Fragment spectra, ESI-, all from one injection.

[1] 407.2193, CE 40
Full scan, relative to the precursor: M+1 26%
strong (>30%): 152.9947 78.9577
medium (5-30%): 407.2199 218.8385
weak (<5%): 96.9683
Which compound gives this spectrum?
Composition C19H36O7P-; not identified further. Likely class: Glycerophospholipids. May be an in-source fragment. Eluted at 9.5 min.
Assigned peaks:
  78.9577: O3P-
  96.9683: H2O4P-
  152.9947: C3H6O5P-
  407.2199: C19H36O7P- (precursor)

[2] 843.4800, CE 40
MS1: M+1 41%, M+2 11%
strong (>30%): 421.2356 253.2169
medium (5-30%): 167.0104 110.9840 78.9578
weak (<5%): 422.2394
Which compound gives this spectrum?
Composition C40H77O14P2-; not identified further. Another ion of the same compound would help confirm this. Eluted at 9.4 min.
Assigned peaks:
  78.9578: O3P-
  110.9840: CH4O4P-
  167.0104: C4H8O5P-
  253.2169: C16H29O2-

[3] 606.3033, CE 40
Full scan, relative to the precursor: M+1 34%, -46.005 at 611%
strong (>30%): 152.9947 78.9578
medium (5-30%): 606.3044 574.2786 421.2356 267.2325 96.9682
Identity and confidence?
Composition C28H49NO11P-; not identified further. Likely class: Glycerophospholipids. Eluted at 9.6 min.
Assigned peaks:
  78.9578: O3P-
  96.9682: H2O4P-
  152.9947: C3H6O5P-
  267.2325: C17H31O2-
  574.2786: C27H45NO10P- (CH4O lost)
  606.3044: C28H49NO11P- (precursor)

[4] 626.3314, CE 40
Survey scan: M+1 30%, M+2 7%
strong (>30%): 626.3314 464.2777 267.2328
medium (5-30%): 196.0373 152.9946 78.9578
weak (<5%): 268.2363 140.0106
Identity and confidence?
Likely formula C28H54NO12P ([M-H]-, ion C28H53NO12P-). Likely class: Glycerophospholipids. Eluted at 9.1 min.
Assigned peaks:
  78.9578: O3P-
  140.0106: C2H7NO4P-
  152.9946: C3H6O5P-
  196.0373: C5H11NO5P-
  267.2328: C17H31O2-
  464.2777: C22H43NO7P-
  626.3314: C28H53NO12P- (precursor)

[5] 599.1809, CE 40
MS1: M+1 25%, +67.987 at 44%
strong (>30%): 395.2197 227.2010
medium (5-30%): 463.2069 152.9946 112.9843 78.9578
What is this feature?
No annotation. Eluted at 8.8 min.

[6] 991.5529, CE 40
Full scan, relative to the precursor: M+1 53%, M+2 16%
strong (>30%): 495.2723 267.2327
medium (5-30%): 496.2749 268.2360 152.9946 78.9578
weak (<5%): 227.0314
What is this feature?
Composition C46H89O18P2-; not identified further. Another ion of the same compound would help confirm this. Eluted at 9.6 min.
Assigned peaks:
  78.9578: O3P-
  152.9946: C3H6O5P-
  227.0314: C6H12O7P-
  267.2327: C17H31O2-

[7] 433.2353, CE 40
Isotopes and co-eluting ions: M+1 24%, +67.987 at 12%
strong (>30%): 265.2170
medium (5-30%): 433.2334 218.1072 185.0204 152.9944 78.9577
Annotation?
Likely formula C21H39O7P ([M-H]-, ion C21H38O7P-). Likely class: Glycerophospholipids. Eluted at 9.6 min.
Structure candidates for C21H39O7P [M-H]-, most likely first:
  CCCCC=CCC=CCCCCCCCC(=O)OCC(O)COP(=O)(O)OC (in silico) (0.10)
  not listed (0.90)
Assigned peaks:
  78.9577: O3P-
  152.9944: C3H6O5P-
  185.0204: C4H10O6P-
  265.2170: C17H29O2-
  433.2334: C21H38O7P- (precursor)

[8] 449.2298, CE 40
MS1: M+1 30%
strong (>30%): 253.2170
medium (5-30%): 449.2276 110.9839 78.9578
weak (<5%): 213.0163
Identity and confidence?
[M-H]- of PA 18:1, C21H39O8P. Eluted at 9.5 min.
Assigned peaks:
  78.9578: O3P-
  110.9839: CH4O4P-
  213.0163: C5H10O7P-
  253.2170: C16H29O2-
  449.2276: C21H38O8P- (precursor)

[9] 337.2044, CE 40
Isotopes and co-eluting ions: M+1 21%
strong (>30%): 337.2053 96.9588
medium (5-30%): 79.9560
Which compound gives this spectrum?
Composition C16H33O5S-; not identified further. Likely class: Organic sulfuric acids and derivatives. Eluted at 9.6 min.
Assigned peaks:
  96.9588: HO4S-
  337.2053: C16H33O5S- (precursor)

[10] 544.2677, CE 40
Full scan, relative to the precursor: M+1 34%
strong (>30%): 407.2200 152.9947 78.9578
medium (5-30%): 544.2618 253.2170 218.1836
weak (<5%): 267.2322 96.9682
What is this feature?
[M-H]- of LPS 20:4, C26H44NO9P. Eluted at 9.4 min.
Assigned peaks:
  78.9578: O3P-
  96.9682: H2O4P-
  152.9947: C3H6O5P-
  253.2170: C16H29O2-
  267.2322: C17H31O2-
  544.2618: C26H43NO9P- (precursor)

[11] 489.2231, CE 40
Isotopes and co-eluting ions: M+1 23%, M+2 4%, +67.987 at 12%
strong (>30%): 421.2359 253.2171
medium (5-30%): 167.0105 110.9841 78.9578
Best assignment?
Likely formula C20H39O7P ([M-H+HCOONa]-, ion C21H39NaO9P-). Likely class: Glycerophospholipids. Another ion of the same compound would help confirm this. Eluted at 9.5 min.
Assigned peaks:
  78.9578: O3P-
  253.2171: C16H29O2-
  421.2359: C20H38O7P- (CHNaO2 lost)

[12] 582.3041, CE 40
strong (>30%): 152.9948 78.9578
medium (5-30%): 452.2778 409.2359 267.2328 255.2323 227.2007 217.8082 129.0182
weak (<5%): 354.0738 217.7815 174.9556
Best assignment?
Composition C26H49NO11P-; not identified further. Likely class: Glycerophospholipids. Eluted at 9.6 min.
Assigned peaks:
  78.9578: O3P-
  129.0182: C5H5O4-
  152.9948: C3H6O5P-
  227.2007: C14H27O2-
  255.2323: C16H31O2-
  267.2328: C17H31O2-
  409.2359: C19H38O7P-
  452.2778: C21H43NO7P-

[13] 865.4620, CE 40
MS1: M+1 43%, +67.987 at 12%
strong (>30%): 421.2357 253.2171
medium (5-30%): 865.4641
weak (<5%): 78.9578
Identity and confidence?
Unknown. Eluted at 9.2 min.

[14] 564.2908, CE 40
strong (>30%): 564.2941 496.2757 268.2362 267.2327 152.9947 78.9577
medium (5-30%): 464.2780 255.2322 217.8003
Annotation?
Likely formula C26H48NO10P ([M-H]-, ion C26H47NO10P-). Likely class: Glycerophospholipids. Eluted at 9.6 min.
Assigned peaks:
  78.9577: O3P-
  152.9947: C3H6O5P-
  255.2322: C16H31O2-
  267.2327: C17H31O2-
  464.2780: C22H43NO7P-
  564.2941: C26H47NO10P- (precursor)

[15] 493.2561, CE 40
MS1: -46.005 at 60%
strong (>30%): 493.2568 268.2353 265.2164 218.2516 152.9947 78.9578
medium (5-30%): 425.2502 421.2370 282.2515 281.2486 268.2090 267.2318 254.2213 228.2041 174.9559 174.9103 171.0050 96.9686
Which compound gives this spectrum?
Composition C23H42O9P-; not identified further. Likely class: Glycerophospholipids. Eluted at 9.5 min.
Assigned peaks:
  78.9578: O3P-
  96.9686: H2O4P-
  152.9947: C3H6O5P-
  171.0050: C3H8O6P-
  265.2164: C17H29O2-
  267.2318: C17H31O2-
  281.2486: C18H33O2-
  493.2568: C23H42O9P- (precursor)

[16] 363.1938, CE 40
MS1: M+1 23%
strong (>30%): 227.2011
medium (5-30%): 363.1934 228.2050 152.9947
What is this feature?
Composition C17H32O6P-; not identified further. Another ion of the same compound would help confirm this. Eluted at 9.0 min.
Assigned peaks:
  152.9947: C3H6O5P-
  227.2011: C14H27O2-
  363.1934: C17H32O6P- (precursor)

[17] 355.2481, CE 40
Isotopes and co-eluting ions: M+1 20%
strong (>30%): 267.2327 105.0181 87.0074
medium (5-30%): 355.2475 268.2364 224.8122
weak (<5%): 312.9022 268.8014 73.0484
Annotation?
Composition C20H35O5-; not identified further. Eluted at 9.5 min.
Assigned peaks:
  87.0074: C3H3O3-
  105.0181: C3H5O4-
  267.2327: C17H31O2- (C3H4O3 lost)
  355.2475: C20H35O5- (precursor)

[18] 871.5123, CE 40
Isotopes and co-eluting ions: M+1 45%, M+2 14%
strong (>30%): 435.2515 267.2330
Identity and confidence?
Composition C42H81O14P2-; not identified further. Likely class: Glycerophospholipids. Another ion of the same compound would help confirm this. Eluted at 9.6 min.
Assigned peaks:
  267.2330: C17H31O2-

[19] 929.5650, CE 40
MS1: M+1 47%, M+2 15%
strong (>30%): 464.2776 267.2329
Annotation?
Composition C44H87N2O14P2-; not identified further. Likely class: Glycerophospholipids. Eluted at 9.0 min.
Assigned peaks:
  267.2329: C17H31O2-

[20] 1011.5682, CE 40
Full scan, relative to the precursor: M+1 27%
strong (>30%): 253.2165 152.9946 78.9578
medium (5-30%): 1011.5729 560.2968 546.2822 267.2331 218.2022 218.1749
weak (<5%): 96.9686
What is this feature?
No annotation. Eluted at 9.5 min.

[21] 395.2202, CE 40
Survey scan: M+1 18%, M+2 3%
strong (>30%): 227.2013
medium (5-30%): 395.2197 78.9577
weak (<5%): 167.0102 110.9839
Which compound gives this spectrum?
Likely formula C18H37O7P ([M-H]-, ion C18H36O7P-). Likely class: Glycerophospholipids. Eluted at 8.9 min.
Structure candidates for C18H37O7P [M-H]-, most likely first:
  CCCCCCCCCCCCCC(=O)OCC(O)COP(=O)(O)OC (in silico) (0.14)
  (2-methoxy-3-phosphonooxypropyl) tetradecanoate, CCCCCCCCCCCCCC(=O)OCC(COP(=O)(O)O)OC (0.05)
  CCCCCCCCCCCCCC(=O)OC(CO)COP(=O)(O)OC (in silico) (0.04)
  not listed (0.77)
Assigned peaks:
  78.9577: O3P-
  110.9839: CH4O4P-
  167.0102: C4H8O5P-
  227.2013: C14H27O2-
  395.2197: C18H36O7P- (precursor)

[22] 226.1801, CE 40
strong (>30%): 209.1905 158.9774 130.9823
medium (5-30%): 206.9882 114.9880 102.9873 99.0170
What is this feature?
Unassigned. Eluted at 8.9 min.

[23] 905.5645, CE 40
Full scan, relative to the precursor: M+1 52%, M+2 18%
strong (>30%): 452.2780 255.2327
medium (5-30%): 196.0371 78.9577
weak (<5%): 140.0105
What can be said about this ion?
Composition C42H87N2O14P2-; not identified further. Likely class: Glycerophospholipids. Eluted at 9.4 min.
Assigned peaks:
  78.9577: O3P-
  140.0105: C2H7NO4P-
  196.0371: C5H11NO5P-
  255.2327: C16H31O2-

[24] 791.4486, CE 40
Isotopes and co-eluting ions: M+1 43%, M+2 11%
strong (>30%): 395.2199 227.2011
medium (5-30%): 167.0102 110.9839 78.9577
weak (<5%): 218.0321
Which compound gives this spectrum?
Composition C36H73O14P2-; not identified further. Likely class: Glycerophospholipids. Another ion of the same compound would help confirm this. Eluted at 9.0 min.
Assigned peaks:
  78.9577: O3P-
  110.9839: CH4O4P-
  167.0102: C4H8O5P-
  227.2011: C14H27O2-

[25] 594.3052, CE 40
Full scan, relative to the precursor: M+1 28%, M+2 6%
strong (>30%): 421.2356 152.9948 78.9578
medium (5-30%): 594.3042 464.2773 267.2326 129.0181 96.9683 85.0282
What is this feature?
Likely formula C27H50NO11P ([M-H]-, ion C27H49NO11P-). Likely class: Glycerophospholipids. Eluted at 9.5 min.
Assigned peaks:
  78.9578: O3P-
  85.0282: C4H5O2-
  96.9683: H2O4P-
  129.0181: C5H5O4-
  152.9948: C3H6O5P-
  267.2326: C17H31O2-
  421.2356: C20H38O7P-
  464.2773: C22H43NO7P-
  594.3042: C27H49NO11P- (precursor)

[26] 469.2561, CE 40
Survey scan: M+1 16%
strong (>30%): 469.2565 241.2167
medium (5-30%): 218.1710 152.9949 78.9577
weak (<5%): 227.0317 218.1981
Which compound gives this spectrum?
Lipid: LPG 15:0 (C21H43O9P, [M-H]-). Eluted at 9.0 min.
Assigned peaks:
  78.9577: O3P-
  152.9949: C3H6O5P-
  227.0317: C6H12O7P-
  241.2167: C15H29O2-
  469.2565: C21H42O9P- (precursor)

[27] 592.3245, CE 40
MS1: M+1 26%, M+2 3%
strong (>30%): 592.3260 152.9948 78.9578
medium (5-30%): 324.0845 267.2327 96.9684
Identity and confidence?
Likely formula C28H52NO10P ([M-H]-, ion C28H51NO10P-). Likely class: Glycerophospholipids. Eluted at 9.2 min.
Structure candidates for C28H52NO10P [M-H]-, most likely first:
  CCCCCCCC=CCCCCCCCC(=O)OCC(O)COP(=O)(O)OCC(NC(=O)CCCC)C(=O)O (0.45)
  CCCCCCCC=CCCCCCCCC(=O)NC(COP(=O)(O)OCC(O)COC(=O)CCCC)C(=O)O (0.04)
  not listed (0.51)
Assigned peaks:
  78.9578: O3P-
  96.9684: H2O4P-
  152.9948: C3H6O5P-
  267.2327: C17H31O2-
  592.3260: C28H51NO10P- (precursor)

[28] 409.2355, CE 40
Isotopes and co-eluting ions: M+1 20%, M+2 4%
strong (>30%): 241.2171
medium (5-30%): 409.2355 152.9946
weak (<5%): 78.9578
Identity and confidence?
Tentative composition C19H38O7P-. Likely class: Glycerophospholipids. Eluted at 9.5 min.
Assigned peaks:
  78.9578: O3P-
  152.9946: C3H6O5P-
  241.2171: C15H29O2-
  409.2355: C19H38O7P- (precursor)

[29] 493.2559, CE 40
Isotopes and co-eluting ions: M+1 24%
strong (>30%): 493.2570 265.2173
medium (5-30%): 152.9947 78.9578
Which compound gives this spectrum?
[M-H]- of LPG 17:2, C23H43O9P (rule-based lipid annotation). Eluted at 9.0 min.
Assigned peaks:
  78.9578: O3P-
  152.9947: C3H6O5P-
  265.2173: C17H29O2-
  493.2570: C23H42O9P- (precursor)

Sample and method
Sample origin: Edwardsiella tarda
Acquired on: Agilent 6470A
Preparation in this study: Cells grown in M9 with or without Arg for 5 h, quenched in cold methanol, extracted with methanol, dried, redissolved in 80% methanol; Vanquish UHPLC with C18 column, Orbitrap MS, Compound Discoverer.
Sample: treatment: control (no arginine); medium: M9 minimal medium; strain: ATCC 15947; material: Bacterial cells; time: 5 h
Title: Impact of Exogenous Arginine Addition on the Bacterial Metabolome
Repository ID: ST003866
